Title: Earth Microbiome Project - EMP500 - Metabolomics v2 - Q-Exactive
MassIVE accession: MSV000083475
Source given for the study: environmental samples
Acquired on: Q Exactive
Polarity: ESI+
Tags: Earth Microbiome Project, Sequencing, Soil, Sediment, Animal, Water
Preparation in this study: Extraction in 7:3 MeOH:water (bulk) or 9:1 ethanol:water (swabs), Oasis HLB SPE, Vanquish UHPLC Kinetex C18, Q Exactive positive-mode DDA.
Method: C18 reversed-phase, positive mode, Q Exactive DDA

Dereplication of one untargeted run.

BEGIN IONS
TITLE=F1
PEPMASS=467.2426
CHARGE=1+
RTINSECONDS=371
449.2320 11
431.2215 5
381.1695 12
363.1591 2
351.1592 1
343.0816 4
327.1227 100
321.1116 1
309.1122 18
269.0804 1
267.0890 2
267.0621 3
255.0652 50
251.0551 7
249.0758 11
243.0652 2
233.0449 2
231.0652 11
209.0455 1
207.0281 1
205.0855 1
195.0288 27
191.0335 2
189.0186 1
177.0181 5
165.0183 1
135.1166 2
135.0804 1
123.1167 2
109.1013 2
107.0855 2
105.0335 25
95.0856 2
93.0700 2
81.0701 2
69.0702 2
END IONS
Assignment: Ion formula C28H35O6+; adduct and structure open. Likely class: Benzene and substituted derivatives.
Fragment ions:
- 105.0335: C7H5O+
- 177.0181: C9H5O4+
- 195.0288: C9H7O5+
- 231.0652: C13H11O4+
- 249.0758: C13H13O5+
- 251.0551: C12H11O6+
- 255.0652: C15H11O4+
- 309.1122: C19H17O4+
- 327.1227: C19H19O5+
- 381.1695: C23H25O5+
- 431.2215: C28H31O4+
- 449.2320: C28H33O5+

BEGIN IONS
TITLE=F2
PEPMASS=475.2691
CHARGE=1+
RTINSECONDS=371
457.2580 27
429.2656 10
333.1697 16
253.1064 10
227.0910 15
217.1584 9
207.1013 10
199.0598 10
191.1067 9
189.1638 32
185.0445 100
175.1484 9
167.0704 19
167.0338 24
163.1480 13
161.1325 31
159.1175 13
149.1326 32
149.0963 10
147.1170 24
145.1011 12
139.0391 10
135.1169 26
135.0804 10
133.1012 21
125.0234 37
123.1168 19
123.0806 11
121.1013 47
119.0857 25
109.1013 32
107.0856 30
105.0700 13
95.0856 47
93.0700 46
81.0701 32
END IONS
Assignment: Ion formula C27H39O7+; adduct and structure open. Likely class: Prenol lipids.
Fragment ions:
- 81.0701: C6H9+
- 93.0700: C7H9+
- 95.0856: C7H11+
- 105.0700: C8H9+
- 107.0856: C8H11+
- 109.1013: C8H13+
- 119.0857: C9H11+
- 123.0806: C8H11O+
- 123.1168: C9H15+
- 125.0234: C6H5O3+
- 135.0804: C9H11O+
- 139.0391: C7H7O3+
- 145.1011: C11H13+
- 147.1170: C11H15+
- 149.0963: C10H13O+
- 149.1326: C11H17+
- 159.1175: C12H15+
- 161.1325: C12H17+
- 163.1480: C12H19+
- 167.0338: C8H7O4+
- 167.0704: C9H11O3+
- 175.1484: C13H19+
- 185.0445: C8H9O5+
- 189.1638: C14H21+
- 191.1067: C12H15O2+
- 199.0598: C9H11O5+
- 207.1013: C12H15O3+
- 217.1584: C15H21O+
- 227.0910: C11H15O5+
- 253.1064: C13H17O5+
- 333.1697: C19H25O5+
- 457.2580: C27H37O6+

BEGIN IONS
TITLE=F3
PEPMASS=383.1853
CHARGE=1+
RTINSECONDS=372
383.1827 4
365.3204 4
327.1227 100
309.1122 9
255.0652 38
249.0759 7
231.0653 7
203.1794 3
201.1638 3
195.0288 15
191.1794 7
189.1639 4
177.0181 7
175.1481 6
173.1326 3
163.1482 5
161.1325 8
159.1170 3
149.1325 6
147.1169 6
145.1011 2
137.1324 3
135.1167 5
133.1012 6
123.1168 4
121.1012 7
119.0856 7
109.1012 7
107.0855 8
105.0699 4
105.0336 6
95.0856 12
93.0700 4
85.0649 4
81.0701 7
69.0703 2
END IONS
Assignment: Ion formula C23H27O5+; adduct and structure open.
Fragment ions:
- 81.0701: C6H9+
- 95.0856: C7H11+
- 105.0336: C7H5O+
- 105.0699: C8H9+
- 107.0855: C8H11+
- 109.1012: C8H13+
- 119.0856: C9H11+
- 147.1169: C11H15+
- 149.1325: C11H17+
- 161.1325: C12H17+
- 163.1482: C12H19+
- 175.1481: C13H19+
- 177.0181: C9H5O4+
- 189.1639: C14H21+
- 195.0288: C9H7O5+
- 231.0653: C13H11O4+
- 249.0759: C13H13O5+
- 255.0652: C15H11O4+
- 309.1122: C19H17O4+
- 327.1227: C19H19O5+
- 383.1827: C23H27O5+ (precursor)

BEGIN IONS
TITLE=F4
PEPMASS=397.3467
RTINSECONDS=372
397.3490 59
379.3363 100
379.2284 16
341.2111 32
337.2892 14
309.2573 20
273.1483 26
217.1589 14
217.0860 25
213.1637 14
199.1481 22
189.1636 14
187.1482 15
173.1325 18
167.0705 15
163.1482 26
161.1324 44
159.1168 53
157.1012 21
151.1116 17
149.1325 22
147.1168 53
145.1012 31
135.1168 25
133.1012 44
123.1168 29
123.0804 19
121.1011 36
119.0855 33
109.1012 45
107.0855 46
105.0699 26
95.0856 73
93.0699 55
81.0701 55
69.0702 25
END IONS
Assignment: No confident match or formula.

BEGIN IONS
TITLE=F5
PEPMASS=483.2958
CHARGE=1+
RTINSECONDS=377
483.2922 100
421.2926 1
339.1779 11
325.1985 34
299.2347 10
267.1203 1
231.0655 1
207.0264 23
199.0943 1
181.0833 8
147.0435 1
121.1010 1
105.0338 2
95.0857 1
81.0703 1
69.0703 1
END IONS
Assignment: No confident match or formula.

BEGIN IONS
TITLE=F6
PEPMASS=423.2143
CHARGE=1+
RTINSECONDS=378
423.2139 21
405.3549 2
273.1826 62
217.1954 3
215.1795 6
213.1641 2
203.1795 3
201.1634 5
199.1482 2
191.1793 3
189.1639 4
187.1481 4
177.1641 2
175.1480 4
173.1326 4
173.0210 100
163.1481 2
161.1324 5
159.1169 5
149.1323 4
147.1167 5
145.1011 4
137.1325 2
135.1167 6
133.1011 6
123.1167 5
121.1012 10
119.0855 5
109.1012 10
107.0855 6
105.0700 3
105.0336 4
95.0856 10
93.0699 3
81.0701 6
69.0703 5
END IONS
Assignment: C24H32NaO5+; most likely C24H32O5 as [M+Na]+. No structure assigned.
Fragment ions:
- 69.0703: C5H9+
- 81.0701: C6H9+
- 95.0856: C7H11+
- 107.0855: C8H11+
- 109.1012: C8H13+
- 119.0855: C9H11+
- 123.1167: C9H15+
- 145.1011: C11H13+
- 147.1167: C11H15+
- 159.1169: C12H15+
- 161.1324: C12H17+
- 173.0210: C8H6NaO3+
- 173.1326: C13H17+
- 187.1481: C14H19+
- 201.1634: C15H21+
- 215.1795: C16H23+
- 273.1826: C16H26NaO2+
- 423.2139: C24H32NaO5+ (precursor)

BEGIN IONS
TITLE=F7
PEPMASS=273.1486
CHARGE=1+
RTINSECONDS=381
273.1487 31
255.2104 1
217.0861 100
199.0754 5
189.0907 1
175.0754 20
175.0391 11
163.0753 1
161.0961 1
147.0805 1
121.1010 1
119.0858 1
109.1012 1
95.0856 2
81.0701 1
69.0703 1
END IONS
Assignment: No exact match. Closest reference: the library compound, CCCC=CC=Cc1c(O)cc(C=CC(C)C)c(O)c1C=O ([M+H]+ 301.1798), shifted by -28.0313 (-C2H4). Formula C17H20O3, [M+H]+. The link is tentative.
Fragment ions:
- 69.0703: C5H9+
- 147.0805: C10H11O+
- 163.0753: C10H11O2+
- 175.0391: C10H7O3+
- 175.0754: C11H11O2+
- 189.0907: C12H13O2+
- 199.0754: C13H11O2+
- 217.0861: C13H13O3+
- 273.1487: C17H21O3+ (precursor)

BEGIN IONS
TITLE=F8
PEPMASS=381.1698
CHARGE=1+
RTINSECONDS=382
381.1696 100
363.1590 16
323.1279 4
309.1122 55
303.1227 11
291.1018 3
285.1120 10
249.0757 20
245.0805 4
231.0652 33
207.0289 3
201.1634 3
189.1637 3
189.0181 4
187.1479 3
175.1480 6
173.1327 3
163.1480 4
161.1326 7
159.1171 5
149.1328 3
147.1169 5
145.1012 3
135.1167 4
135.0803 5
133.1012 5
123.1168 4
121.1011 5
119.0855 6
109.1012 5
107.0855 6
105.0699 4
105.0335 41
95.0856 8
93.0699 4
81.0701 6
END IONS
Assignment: Ion formula C23H25O5+; adduct and structure open. Likely class: Benzene and substituted derivatives.
Fragment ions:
- 81.0701: C6H9+
- 93.0699: C7H9+
- 95.0856: C7H11+
- 105.0335: C7H5O+
- 105.0699: C8H9+
- 107.0855: C8H11+
- 109.1012: C8H13+
- 119.0855: C9H11+
- 123.1168: C9H15+
- 135.0803: C9H11O+
- 145.1012: C11H13+
- 147.1169: C11H15+
- 149.1328: C11H17+
- 159.1171: C12H15+
- 161.1326: C12H17+
- 163.1480: C12H19+
- 173.1327: C13H17+
- 175.1480: C13H19+
- 187.1479: C14H19+
- 201.1634: C15H21+
- 207.0289: C10H7O5+
- 231.0652: C13H11O4+
- 245.0805: C14H13O4+
- 249.0757: C13H13O5+
- 285.1120: C17H17O4+
- 291.1018: C19H15O3+
- 303.1227: C17H19O5+
- 309.1122: C19H17O4+
- 323.1279: C20H19O4+
- 363.1590: C23H23O4+
- 381.1696: C23H25O5+ (precursor)

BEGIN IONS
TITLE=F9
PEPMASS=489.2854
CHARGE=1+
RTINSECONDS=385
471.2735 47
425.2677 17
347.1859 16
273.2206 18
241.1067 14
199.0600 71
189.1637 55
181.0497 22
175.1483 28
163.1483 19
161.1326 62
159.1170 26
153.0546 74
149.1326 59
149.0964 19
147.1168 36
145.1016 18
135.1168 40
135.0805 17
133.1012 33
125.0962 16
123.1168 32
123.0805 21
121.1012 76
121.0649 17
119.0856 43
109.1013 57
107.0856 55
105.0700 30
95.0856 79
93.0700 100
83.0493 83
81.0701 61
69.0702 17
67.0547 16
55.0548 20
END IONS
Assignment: Ion formula C28H41O7+; adduct and structure open. Likely class: Prenol lipids.
Fragment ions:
- 55.0548: C4H7+
- 67.0547: C5H7+
- 69.0702: C5H9+
- 81.0701: C6H9+
- 83.0493: C5H7O+
- 93.0700: C7H9+
- 95.0856: C7H11+
- 105.0700: C8H9+
- 107.0856: C8H11+
- 109.1013: C8H13+
- 119.0856: C9H11+
- 121.0649: C8H9O+
- 123.0805: C8H11O+
- 123.1168: C9H15+
- 125.0962: C8H13O+
- 135.0805: C9H11O+
- 145.1016: C11H13+
- 147.1168: C11H15+
- 149.0964: C10H13O+
- 149.1326: C11H17+
- 153.0546: C8H9O3+
- 159.1170: C12H15+
- 161.1326: C12H17+
- 163.1483: C12H19+
- 175.1483: C13H19+
- 181.0497: C9H9O4+
- 189.1637: C14H21+
- 199.0600: C9H11O5+
- 241.1067: C12H17O5+
- 273.2206: C19H29O+
- 347.1859: C20H27O5+
- 425.2677: C27H37O4+
- 471.2735: C28H39O6+

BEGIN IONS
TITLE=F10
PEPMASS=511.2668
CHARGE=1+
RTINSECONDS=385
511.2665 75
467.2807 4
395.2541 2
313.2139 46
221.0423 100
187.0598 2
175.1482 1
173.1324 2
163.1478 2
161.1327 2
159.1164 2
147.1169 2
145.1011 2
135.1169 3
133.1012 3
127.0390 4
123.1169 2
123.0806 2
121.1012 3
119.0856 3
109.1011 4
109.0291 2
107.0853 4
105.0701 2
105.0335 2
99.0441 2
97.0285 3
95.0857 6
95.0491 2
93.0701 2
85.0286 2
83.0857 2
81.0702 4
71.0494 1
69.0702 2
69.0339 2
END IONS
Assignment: Ion formula C28H40NaO7+; adduct and structure open. This ion alone may not settle the call.
Fragment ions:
- 95.0857: C7H11+
- 221.0423: C9H10NaO5+
- 313.2139: C19H30NaO2+
- 511.2665: C28H40NaO7+ (precursor)

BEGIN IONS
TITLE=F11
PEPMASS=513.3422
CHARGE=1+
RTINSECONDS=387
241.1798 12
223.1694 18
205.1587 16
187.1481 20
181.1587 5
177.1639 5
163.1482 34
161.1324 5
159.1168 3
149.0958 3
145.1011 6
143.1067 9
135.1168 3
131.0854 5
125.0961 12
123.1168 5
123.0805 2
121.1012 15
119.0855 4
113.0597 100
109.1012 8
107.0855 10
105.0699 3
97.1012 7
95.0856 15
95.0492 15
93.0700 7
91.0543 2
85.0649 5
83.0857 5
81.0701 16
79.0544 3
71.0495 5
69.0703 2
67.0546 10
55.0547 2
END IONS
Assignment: Ion formula C28H49O8+; adduct and structure open.
Fragment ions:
- 67.0546: C5H7+
- 71.0495: C4H7O+
- 81.0701: C6H9+
- 83.0857: C6H11+
- 85.0649: C5H9O+
- 93.0700: C7H9+
- 95.0492: C6H7O+
- 95.0856: C7H11+
- 97.1012: C7H13+
- 107.0855: C8H11+
- 109.1012: C8H13+
- 113.0597: C6H9O2+
- 123.1168: C9H15+
- 125.0961: C8H13O+
- 131.0854: C10H11+
- 143.1067: C8H15O2+
- 145.1011: C11H13+
- 161.1324: C12H17+
- 163.1482: C12H19+
- 177.1639: C13H21+
- 181.1587: C12H21O+
- 187.1481: C14H19+
- 205.1587: C14H21O+
- 223.1694: C14H23O2+
- 241.1798: C14H25O3+

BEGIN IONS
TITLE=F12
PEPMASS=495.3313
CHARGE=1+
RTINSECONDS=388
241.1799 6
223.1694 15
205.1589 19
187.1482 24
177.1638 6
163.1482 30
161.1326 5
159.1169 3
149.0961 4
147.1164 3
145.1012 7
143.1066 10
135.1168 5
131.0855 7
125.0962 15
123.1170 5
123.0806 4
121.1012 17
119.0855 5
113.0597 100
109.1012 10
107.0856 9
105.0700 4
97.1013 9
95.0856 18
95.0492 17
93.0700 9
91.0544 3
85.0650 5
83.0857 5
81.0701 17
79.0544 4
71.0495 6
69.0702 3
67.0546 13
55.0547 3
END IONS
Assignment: Ion formula C28H47O7+; adduct and structure open.
Fragment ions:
- 67.0546: C5H7+
- 71.0495: C4H7O+
- 79.0544: C6H7+
- 81.0701: C6H9+
- 83.0857: C6H11+
- 85.0650: C5H9O+
- 93.0700: C7H9+
- 95.0492: C6H7O+
- 95.0856: C7H11+
- 97.1013: C7H13+
- 105.0700: C8H9+
- 107.0856: C8H11+
- 109.1012: C8H13+
- 113.0597: C6H9O2+
- 119.0855: C9H11+
- 123.1170: C9H15+
- 125.0962: C8H13O+
- 131.0855: C10H11+
- 143.1066: C8H15O2+
- 145.1012: C11H13+
- 161.1326: C12H17+
- 163.1482: C12H19+
- 177.1638: C13H21+
- 187.1482: C14H19+
- 205.1589: C14H21O+
- 223.1694: C14H23O2+
- 241.1799: C14H25O3+

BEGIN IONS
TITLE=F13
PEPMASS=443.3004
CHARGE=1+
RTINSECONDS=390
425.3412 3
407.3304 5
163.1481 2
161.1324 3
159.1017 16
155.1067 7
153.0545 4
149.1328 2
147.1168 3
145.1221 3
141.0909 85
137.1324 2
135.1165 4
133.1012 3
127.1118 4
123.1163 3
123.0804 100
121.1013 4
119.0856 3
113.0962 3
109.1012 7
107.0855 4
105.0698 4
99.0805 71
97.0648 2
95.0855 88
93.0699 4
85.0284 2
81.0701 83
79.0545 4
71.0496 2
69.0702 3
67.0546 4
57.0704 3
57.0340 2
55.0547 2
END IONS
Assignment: Ion formula C24H43O7+; adduct and structure open.
Fragment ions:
- 67.0546: C5H7+
- 79.0545: C6H7+
- 81.0701: C6H9+
- 93.0699: C7H9+
- 95.0855: C7H11+
- 99.0805: C6H11O+
- 105.0698: C8H9+
- 109.1012: C8H13+
- 123.0804: C8H11O+
- 141.0909: C8H13O2+
- 153.0545: C8H9O3+
- 155.1067: C9H15O2+
- 159.1017: C8H15O3+

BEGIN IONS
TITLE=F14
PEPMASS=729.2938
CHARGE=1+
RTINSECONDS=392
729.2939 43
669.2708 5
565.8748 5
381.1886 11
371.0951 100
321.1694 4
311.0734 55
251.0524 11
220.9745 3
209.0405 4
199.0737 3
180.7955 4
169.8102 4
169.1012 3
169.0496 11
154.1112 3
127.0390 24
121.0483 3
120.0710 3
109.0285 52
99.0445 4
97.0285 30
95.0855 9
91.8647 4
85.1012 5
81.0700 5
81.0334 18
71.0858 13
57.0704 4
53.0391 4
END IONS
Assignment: C32H50NaO17+; most likely C32H50O17 as [M+Na]+. No structure assigned. This ion alone may not settle the call.
Fragment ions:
- 53.0391: C4H5+
- 57.0704: C4H9+
- 71.0858: C5H11+
- 81.0334: C5H5O+
- 81.0700: C6H9+
- 85.1012: C6H13+
- 95.0855: C7H11+
- 97.0285: C5H5O2+
- 109.0285: C6H5O2+
- 127.0390: C6H7O3+
- 169.0496: C8H9O4+
- 251.0524: C10H12NaO6+
- 311.0734: C12H16NaO8+
- 371.0951: C14H20NaO10+
- 381.1886: C18H30NaO7+
- 669.2708: C30H46NaO15+
- 729.2939: C32H50NaO17+ (precursor)

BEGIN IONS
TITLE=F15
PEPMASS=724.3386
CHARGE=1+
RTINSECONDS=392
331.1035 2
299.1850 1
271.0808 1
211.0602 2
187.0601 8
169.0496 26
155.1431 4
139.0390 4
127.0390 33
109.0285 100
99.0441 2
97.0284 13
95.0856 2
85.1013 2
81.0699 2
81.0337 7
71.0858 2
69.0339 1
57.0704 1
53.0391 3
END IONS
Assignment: C32H54NO17+; most likely C32H50O17 as [M+NH4]+. No structure assigned.
Fragment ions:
- 81.0337: C5H5O+
- 97.0284: C5H5O2+
- 109.0285: C6H5O2+
- 127.0390: C6H7O3+
- 155.1431: C10H19O+
- 169.0496: C8H9O4+
- 187.0601: C8H11O5+

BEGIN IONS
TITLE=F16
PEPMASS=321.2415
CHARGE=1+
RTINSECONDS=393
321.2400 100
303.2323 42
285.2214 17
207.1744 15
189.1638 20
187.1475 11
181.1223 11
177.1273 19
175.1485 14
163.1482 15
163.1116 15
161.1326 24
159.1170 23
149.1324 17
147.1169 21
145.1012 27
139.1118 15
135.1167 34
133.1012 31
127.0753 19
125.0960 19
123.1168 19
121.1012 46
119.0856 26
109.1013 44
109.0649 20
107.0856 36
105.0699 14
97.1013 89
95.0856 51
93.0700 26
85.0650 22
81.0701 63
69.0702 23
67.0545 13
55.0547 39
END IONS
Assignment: Not annotated.

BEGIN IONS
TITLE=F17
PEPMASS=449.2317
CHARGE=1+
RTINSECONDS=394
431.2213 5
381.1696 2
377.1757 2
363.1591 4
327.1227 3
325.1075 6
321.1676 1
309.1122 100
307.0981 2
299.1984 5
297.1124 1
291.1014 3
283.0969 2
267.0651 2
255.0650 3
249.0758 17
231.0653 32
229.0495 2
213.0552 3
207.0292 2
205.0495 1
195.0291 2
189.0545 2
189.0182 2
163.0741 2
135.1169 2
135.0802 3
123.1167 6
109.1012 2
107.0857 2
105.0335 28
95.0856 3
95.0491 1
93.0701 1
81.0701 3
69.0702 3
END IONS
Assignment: Ion formula C28H33O5+; adduct and structure open.
Fragment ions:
- 105.0335: C7H5O+
- 123.1167: C9H15+
- 231.0653: C13H11O4+
- 249.0758: C13H13O5+
- 309.1122: C19H17O4+
- 325.1075: C19H17O5+
- 431.2213: C28H31O4+

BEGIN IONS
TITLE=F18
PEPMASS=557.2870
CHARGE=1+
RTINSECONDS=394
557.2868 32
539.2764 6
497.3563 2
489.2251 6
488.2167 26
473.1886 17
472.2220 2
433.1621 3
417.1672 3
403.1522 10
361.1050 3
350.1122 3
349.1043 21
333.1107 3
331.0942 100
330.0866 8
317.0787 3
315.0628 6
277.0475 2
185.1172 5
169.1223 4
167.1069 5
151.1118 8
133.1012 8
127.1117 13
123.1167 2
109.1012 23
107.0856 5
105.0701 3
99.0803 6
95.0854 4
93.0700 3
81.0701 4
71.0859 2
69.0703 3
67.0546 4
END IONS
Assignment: C33H42NaO6+; most likely C33H42O6 as [M+Na]+. No structure assigned.
Fragment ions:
- 81.0701: C6H9+
- 99.0803: C6H11O+
- 107.0856: C8H11+
- 109.1012: C8H13+
- 127.1117: C8H15O+
- 151.1118: C10H15O+
- 167.1069: C10H15O2+
- 185.1172: C10H17O3+
- 315.0628: C18H12NaO4+
- 331.0942: C19H16NaO4+
- 349.1043: C19H18NaO5+
- 403.1522: C23H24NaO5+
- 488.2167: C28H33NaO6+•
- 489.2251: C28H34NaO6+
- 539.2764: C33H40NaO5+
- 557.2868: C33H42NaO6+ (precursor)
Structure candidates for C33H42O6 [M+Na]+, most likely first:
- 11% C=C(C)C1CCC(C)(O)C1CC1=C2OC(C(C)(C)O)CC2(CC=C(C)C)C(=O)C(=C(O)c2ccccc2)C1=O
- 89% something else
